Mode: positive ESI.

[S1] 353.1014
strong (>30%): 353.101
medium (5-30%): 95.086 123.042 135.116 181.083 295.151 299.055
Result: No annotation. Observed at 345 s.

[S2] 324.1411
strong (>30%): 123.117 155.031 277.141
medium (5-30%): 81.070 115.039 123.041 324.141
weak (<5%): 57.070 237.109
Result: Ion C14H23NNaO6+, likely [M+Na]+ of C14H23NO6; structure open. Likely class: Fatty Acyls. Observed at 333 s.
Peak formulas, by exact mass: 324.141: C14H23NNaO6+ precursor | 237.109: C11H18NaO4+ | 155.031: C5H8NaO4+ | 123.117: C9H15+ | 123.041: C5H8NaO2+ | 115.039: C5H7O3+ | 81.070: C6H9+ | 57.070: C4H9+

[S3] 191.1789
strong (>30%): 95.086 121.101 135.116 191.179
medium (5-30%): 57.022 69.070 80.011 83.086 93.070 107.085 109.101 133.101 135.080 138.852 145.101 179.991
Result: Ion formula C14H23+; adduct and structure open. Observed at 353 s.
Peak formulas, by exact mass: 191.179: C14H23+ precursor | 135.116: C10H15+ | 133.101: C10H13+ | 121.101: C9H13+ | 109.101: C8H13+ | 107.085: C8H11+ | 95.086: C7H11+ | 93.070: C7H9+ | 83.086: C6H11+ | 69.070: C5H9+

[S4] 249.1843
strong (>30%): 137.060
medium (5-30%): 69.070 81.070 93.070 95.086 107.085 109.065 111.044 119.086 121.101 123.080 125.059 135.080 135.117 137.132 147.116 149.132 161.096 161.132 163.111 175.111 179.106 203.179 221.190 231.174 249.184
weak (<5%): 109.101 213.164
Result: Ion formula C16H25O2+; adduct and structure open. Observed at 354 s.
Peak formulas, by exact mass: 249.184: C16H25O2+ precursor | 231.174: C16H23O+ | 221.190: C15H25O+ | 213.164: C16H21+ | 203.179: C15H23+ | 179.106: C11H15O2+ | 175.111: C12H15O+ | 163.111: C11H15O+ | 161.132: C12H17+ | 161.096: C11H13O+ | 149.132: C11H17+ | 147.116: C11H15+ | 137.132: C10H17+ | 137.060: C8H9O2+ | 135.117: C10H15+ | 135.080: C9H11O+ | 125.059: C7H9O2+ | 123.080: C8H11O+ | 121.101: C9H13+ | 119.086: C9H11+ | 111.044: C6H7O2+ | 109.101: C8H13+ | 109.065: C7H9O+ | 107.085: C8H11+ | 95.086: C7H11+ | 93.070: C7H9+ | 81.070: C6H9+ | 69.070: C5H9+

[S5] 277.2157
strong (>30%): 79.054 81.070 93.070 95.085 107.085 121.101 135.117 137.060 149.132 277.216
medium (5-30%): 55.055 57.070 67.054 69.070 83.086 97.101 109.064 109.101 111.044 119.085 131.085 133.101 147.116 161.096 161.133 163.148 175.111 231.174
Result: [M+H-H2O]+ of FA 18:3;O, C18H30O3; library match, given at the level the spectrum supports. Only the carbons, unsaturation and extra oxygens of the chain are known. Belongs to fatty acid. Observed at 357 s.
Peak formulas, by exact mass: 277.216: C18H29O2+ precursor | 163.148: C12H19+ | 161.133: C12H17+ | 149.132: C11H17+ | 147.116: C11H15+ | 137.060: C8H9O2+ | 135.117: C10H15+ | 133.101: C10H13+ | 131.085: C10H11+ | 121.101: C9H13+ | 119.085: C9H11+ | 109.101: C8H13+ | 107.085: C8H11+ | 97.101: C7H13+ | 95.085: C7H11+ | 93.070: C7H9+ | 83.086: C6H11+ | 81.070: C6H9+ | 79.054: C6H7+ | 69.070: C5H9+ | 67.054: C5H7+ | 57.070: C4H9+ | 55.055: C4H7+

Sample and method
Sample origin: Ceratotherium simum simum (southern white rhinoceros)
Acquired on: Q Exactive
Sample: extract: methanol-water (1:1); method: C18 reverse phase, positive ESI, Q Exactive; material: feces; sex: male; health: healthy
Title: SD Zoo - Rhino fecal samples 2019
Tags: Rhino, fecal
